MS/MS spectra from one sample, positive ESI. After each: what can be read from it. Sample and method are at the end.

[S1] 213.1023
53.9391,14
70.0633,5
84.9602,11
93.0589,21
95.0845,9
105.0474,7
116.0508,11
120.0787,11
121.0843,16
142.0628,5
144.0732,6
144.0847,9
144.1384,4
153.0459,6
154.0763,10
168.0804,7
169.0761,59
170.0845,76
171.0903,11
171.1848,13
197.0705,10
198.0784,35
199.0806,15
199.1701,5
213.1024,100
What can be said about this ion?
Ion C13H13N2O+, likely [M+H]+ of C13H12N2O; structure open. Estimated probability 0.95. It comes off at 16.8 min.
Chance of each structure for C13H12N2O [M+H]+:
  Harmine, COc1ccc2c(c1)[nH]c1c(C)nccc12 (34%)
  6-Methoxyharman, COc1ccc2[nH]c3c(C)nccc3c2c1 (8%)
  7-methoxy-1-methyl-2H-pyrido[3,4-b]indole, COc1ccc2c3cc[nH]c(C)c-3nc2c1 (5%)
  not listed (53%)
Fragment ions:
  168.0804 = C12H10N+ loss of CH3NO
  169.0761 = C11H9N2+ loss of C2H4O
  170.0845 = C11H10N2+•
  197.0705 = C12H9N2O+ loss of CH4
  198.0784 = C12H10N2O+•
  213.1024 = C13H13N2O+ (precursor)

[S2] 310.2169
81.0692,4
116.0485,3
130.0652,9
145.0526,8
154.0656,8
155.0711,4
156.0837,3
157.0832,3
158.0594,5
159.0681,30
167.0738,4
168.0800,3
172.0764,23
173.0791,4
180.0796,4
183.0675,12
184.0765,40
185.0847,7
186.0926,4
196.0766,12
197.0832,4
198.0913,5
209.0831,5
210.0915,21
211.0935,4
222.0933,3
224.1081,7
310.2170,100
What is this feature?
Formula only (level 4): C21H27NO, [M+H]+. It comes off at 16.5 min.
Fragment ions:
  81.0692 = C6H9+
  130.0652 = C9H8N+
  145.0526 = C9H7NO+•
  154.0656 = C11H8N+
  158.0594 = C10H8NO+
  159.0681 = C10H9NO+•
  167.0738 = C12H9N+•
  168.0800 = C12H10N+
  172.0764 = C11H10NO+
  183.0675 = C12H9NO+•
  184.0765 = C12H10NO+
  185.0847 = C12H11NO+•
  196.0766 = C13H10NO+
  198.0913 = C13H12NO+
  210.0915 = C14H12NO+
  224.1081 = C15H14NO+ loss of C6H14
  310.2170 = C21H28NO+ (precursor)

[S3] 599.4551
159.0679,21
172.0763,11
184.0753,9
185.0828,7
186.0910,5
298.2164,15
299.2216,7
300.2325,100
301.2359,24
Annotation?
Ion formula C40H59N2O2+; adduct and structure open. Class: Quinolines and derivatives. Estimated probability 0.95. It comes off at 16.7 min.
Fragment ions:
  159.0679 = C10H9NO+•
  172.0763 = C11H10NO+
  184.0753 = C12H10NO+
  186.0910 = C12H12NO+
  298.2164 = C20H28NO+
  300.2325 = C20H30NO+

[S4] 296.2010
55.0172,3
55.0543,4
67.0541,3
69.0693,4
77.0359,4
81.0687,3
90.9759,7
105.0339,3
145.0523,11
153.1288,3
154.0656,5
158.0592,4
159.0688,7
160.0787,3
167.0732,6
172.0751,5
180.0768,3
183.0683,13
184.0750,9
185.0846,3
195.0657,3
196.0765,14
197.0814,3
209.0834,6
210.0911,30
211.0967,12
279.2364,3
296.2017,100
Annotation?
Ion formula C20H26NO+; adduct and structure open. Estimated probability 0.98. It comes off at 16.2 min.
Fragment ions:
  55.0172 = C3H3O+
  55.0543 = C4H7+
  67.0541 = C5H7+
  69.0693 = C5H9+
  105.0339 = C7H5O+
  145.0523 = C9H7NO+•
  154.0656 = C11H8N+
  159.0688 = C10H9NO+•
  167.0732 = C12H9N+•
  172.0751 = C11H10NO+
  183.0683 = C12H9NO+•
  184.0750 = C12H10NO+
  196.0765 = C13H10NO+
  210.0911 = C14H12NO+ loss of C6H14
  296.2017 = C20H26NO+ (precursor)

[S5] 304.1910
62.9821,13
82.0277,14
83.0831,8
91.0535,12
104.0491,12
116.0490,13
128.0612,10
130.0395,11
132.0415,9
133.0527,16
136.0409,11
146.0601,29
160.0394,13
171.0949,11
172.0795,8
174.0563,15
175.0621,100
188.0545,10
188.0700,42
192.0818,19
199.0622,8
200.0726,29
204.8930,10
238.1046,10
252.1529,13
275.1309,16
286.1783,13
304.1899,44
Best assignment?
Ion formula C18H26NO3+; adduct and structure open. Estimated probability 0.98. It comes off at 16.4 min.
Fragment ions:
  91.0535 = C7H7+
  104.0491 = C7H6N+
  116.0490 = C8H6N+
  133.0527 = C8H7NO+•
  146.0601 = C9H8NO+
  160.0394 = C9H6NO2+
  175.0621 = C10H9NO2+•
  188.0700 = C11H10NO2+
  304.1899 = C18H26NO3+ (precursor)

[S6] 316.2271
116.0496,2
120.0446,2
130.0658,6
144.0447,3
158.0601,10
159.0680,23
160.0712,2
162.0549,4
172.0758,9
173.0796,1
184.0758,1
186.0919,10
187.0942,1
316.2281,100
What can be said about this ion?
Level 3: related to the [M+H]+ ion of 2-Nonylquinolin-4(1h)-One, CCCCCCCCCc1cc(=O)c2ccccc2[nH]1, with +C2H4O (+44.0262 Da). So [M+H]+ of C20H29NO2. The scaffold is a hypothesis. It comes off at 16.7 min.
Fragment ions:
  116.0496 = C8H6N+
  120.0446 = C7H6NO+
  130.0658 = C9H8N+
  144.0447 = C9H6NO+
  158.0601 = C10H8NO+
  159.0680 = C10H9NO+•
  162.0549 = C9H8NO2+
  172.0758 = C11H10NO+
  186.0919 = C12H12NO+
  316.2281 = C20H30NO2+ (precursor)

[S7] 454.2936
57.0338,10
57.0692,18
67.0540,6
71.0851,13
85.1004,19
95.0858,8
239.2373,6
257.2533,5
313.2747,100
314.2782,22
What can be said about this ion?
lysophosphatidylethanolamine; LPE 16:0; C21H44NO7P; [M+H]+. It comes off at 16.3 min.
Fragment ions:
  57.0338 = C3H5O+
  57.0692 = C4H9+
  67.0540 = C5H7+
  71.0851 = C5H11+
  85.1004 = C6H13+
  95.0858 = C7H11+
  239.2373 = C16H31O+
  313.2747 = C19H37O3+

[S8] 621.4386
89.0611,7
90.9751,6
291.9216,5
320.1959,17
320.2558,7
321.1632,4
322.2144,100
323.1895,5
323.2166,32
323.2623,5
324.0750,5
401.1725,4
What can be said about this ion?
Ion formula C40H58N2NaO2+; adduct and structure open. This ion alone may not settle the call. Estimated probability 0.93. It comes off at 16.7 min.
Fragment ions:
  320.2558 = C18H35NNaO2+
  321.1632 = C25H21+
  322.2144 = C20H29NNaO+

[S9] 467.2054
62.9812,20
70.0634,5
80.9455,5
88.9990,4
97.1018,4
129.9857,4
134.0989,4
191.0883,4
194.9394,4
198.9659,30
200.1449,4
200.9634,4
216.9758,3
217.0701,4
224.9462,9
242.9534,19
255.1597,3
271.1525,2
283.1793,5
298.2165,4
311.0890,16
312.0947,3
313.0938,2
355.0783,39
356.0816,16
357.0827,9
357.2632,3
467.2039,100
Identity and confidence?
Unknown. It comes off at 16.9 min.

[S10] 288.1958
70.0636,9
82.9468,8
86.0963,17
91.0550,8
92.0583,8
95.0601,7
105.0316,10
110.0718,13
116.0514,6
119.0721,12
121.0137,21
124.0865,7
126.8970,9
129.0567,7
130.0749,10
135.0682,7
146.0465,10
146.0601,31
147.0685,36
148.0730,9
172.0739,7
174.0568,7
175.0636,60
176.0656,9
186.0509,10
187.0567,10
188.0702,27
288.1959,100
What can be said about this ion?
Ion formula C18H26NO2+; adduct and structure open. Class: Quinolines and derivatives. Estimated probability 0.99. It comes off at 16.9 min.
Fragment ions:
  86.0963 = C5H12N+
  91.0550 = C7H7+
  129.0567 = C9H7N+•
  135.0682 = C8H9NO+•
  146.0601 = C9H8NO+
  147.0685 = C9H9NO+•
  175.0636 = C10H9NO2+•
  188.0702 = C11H10NO2+
  288.1959 = C18H26NO2+ (precursor)

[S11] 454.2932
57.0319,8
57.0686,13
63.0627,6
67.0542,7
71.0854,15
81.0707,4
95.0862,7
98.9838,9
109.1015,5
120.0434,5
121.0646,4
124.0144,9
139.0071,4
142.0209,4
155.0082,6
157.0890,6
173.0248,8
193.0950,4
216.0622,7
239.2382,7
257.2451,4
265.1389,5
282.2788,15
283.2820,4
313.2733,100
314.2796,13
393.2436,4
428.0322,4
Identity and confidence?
lysophosphatidylethanolamine; LPE 16:0; C21H44NO7P; [M+H]+. It comes off at 16.7 min.
Fragment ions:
  67.0542 = C5H7+
  71.0854 = C5H11+
  81.0707 = C6H9+
  95.0862 = C7H11+
  98.9838 = H4O4P+
  109.1015 = C8H13+
  121.0646 = C8H9O+
  239.2382 = C16H31O+
  282.2788 = C18H36NO+
  313.2733 = C19H37O3+

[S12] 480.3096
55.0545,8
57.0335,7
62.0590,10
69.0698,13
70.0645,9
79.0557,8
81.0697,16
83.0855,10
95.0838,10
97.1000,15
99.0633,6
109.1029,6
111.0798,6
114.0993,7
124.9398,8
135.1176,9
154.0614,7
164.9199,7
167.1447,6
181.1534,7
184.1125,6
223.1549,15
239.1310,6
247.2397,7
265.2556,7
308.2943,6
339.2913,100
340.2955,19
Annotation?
LPE 18:1, C23H46NO7P, [M+H]+; lysophosphatidylethanolamine by its class-specific fragments. Double-bond position and branching are not determined. It comes off at 16.7 min.
Fragment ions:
  55.0545 = C4H7+
  57.0335 = C3H5O+
  69.0698 = C5H9+
  70.0645 = C4H8N+
  81.0697 = C6H9+
  83.0855 = C6H11+
  111.0798 = C7H11O+
  135.1176 = C10H15+
  184.1125 = C13H14N+
  308.2943 = C20H38NO+

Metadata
Species: Pseudomonas aeruginosa
Instrument: timsTOF Pro
Extract: methanol
Strain: isolate CH2690
Method: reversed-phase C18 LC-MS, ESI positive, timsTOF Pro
Material: bacterial cell pellet
Time: grown to OD600 about 2
Medium: LB medium
Project: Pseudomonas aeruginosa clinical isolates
